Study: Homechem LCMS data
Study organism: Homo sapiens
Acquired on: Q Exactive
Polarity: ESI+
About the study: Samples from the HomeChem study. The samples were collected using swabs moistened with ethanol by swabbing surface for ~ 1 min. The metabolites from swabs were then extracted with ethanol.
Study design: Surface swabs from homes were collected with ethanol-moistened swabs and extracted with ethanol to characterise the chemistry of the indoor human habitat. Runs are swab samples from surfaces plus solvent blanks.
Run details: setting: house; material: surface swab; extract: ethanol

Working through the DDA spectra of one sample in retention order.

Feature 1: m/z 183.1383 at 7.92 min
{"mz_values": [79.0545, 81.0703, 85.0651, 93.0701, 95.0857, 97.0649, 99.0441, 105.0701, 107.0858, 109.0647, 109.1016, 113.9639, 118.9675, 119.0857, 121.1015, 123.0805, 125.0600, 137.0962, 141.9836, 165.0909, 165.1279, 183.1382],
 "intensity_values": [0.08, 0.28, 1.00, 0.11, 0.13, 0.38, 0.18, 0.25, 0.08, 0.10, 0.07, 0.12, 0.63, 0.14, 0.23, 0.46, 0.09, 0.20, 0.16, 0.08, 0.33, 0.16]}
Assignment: Fragment formulas: 165.1279 C11H17O+, 97.0649 C6H9O+, 85.0651 C5H9O+, 81.0703 C6H9+. The ion is C11H19O2+.

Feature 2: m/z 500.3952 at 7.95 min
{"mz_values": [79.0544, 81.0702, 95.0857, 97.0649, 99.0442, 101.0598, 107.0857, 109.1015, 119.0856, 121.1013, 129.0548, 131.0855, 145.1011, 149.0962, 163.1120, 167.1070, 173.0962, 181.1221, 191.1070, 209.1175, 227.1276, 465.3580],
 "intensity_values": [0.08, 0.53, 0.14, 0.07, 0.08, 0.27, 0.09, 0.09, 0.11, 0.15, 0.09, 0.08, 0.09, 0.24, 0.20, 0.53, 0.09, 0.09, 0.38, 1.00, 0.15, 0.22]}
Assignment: Peaks explained: 209.1175 C12H17O3+, 167.1070 C10H15O2+, 81.0702 C6H9+. The ion is C28H54NO6+.

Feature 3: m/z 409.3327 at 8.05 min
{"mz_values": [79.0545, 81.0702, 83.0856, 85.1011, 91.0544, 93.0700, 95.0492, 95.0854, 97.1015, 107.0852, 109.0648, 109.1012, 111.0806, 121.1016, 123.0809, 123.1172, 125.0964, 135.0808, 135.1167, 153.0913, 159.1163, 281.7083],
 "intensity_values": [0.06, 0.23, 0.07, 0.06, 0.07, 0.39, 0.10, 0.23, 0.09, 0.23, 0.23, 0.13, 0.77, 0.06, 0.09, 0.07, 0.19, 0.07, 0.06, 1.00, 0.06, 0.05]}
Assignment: Fragment formulas: 153.0913 C9H13O2+, 111.0806 C7H11O+, 93.0700 C7H9+. The ion is C25H45O4+.

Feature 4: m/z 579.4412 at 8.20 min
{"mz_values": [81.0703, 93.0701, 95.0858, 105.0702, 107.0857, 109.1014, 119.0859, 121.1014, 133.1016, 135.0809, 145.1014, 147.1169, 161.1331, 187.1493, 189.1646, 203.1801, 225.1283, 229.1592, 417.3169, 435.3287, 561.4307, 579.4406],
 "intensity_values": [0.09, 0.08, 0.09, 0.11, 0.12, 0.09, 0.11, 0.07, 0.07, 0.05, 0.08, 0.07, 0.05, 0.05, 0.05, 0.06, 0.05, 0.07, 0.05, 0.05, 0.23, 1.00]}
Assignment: The ion is C38H59O4+.

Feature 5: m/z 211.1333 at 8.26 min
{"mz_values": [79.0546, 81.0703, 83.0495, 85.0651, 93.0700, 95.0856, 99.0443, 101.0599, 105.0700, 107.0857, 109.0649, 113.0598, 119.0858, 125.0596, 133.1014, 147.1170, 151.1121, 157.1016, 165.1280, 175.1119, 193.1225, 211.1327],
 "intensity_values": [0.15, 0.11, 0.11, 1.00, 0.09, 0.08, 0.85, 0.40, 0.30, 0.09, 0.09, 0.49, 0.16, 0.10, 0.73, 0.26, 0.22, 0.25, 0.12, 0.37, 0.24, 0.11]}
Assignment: Fragment formulas: 175.1119 C12H15O+, 113.0598 C6H9O2+, 105.0700 C8H9+, 101.0599 C5H9O2+, 99.0443 C5H7O2+, 85.0651 C5H9O+. The ion is C12H19O3+.

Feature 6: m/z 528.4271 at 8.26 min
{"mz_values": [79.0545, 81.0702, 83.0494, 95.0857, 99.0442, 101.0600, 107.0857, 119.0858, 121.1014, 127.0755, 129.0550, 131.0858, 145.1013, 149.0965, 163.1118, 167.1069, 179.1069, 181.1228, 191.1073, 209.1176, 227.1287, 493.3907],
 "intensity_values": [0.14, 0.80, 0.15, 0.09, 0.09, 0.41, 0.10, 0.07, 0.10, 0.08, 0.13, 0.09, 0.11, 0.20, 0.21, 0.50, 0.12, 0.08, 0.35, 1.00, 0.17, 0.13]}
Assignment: The ion is C30H58NO6+.

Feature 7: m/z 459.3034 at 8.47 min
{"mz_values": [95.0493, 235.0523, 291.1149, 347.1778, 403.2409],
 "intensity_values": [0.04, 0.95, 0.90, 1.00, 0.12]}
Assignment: The ion is C28H44O3P+. Class: Benzene and substituted derivatives.

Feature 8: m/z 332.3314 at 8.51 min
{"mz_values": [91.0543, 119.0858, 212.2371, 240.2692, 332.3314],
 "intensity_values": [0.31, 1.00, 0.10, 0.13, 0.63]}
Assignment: Fragments: 240.2692 C16H34N+, 212.2371 C14H30N+, 119.0858 C9H11+, 91.0543 C7H7+. The ion is C23H42N+. Class: Benzene and substituted derivatives.

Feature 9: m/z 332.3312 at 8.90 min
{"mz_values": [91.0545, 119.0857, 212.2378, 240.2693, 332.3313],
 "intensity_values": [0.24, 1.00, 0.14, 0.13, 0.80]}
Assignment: Fragment formulas: 212.2378 C14H30N+, 119.0857 C9H11+, 91.0545 C7H7+. The ion is C23H42N+.

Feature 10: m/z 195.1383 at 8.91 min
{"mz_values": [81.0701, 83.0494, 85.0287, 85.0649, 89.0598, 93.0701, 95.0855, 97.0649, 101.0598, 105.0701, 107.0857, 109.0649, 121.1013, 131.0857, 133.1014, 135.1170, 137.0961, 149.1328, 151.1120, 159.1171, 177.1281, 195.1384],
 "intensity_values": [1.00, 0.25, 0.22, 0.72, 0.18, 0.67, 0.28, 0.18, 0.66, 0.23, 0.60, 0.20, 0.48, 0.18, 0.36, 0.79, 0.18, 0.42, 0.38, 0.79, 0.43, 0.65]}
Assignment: Assigned ions: 135.1170 C10H15+, 81.0701 C6H9+. The ion is C12H19O2+.
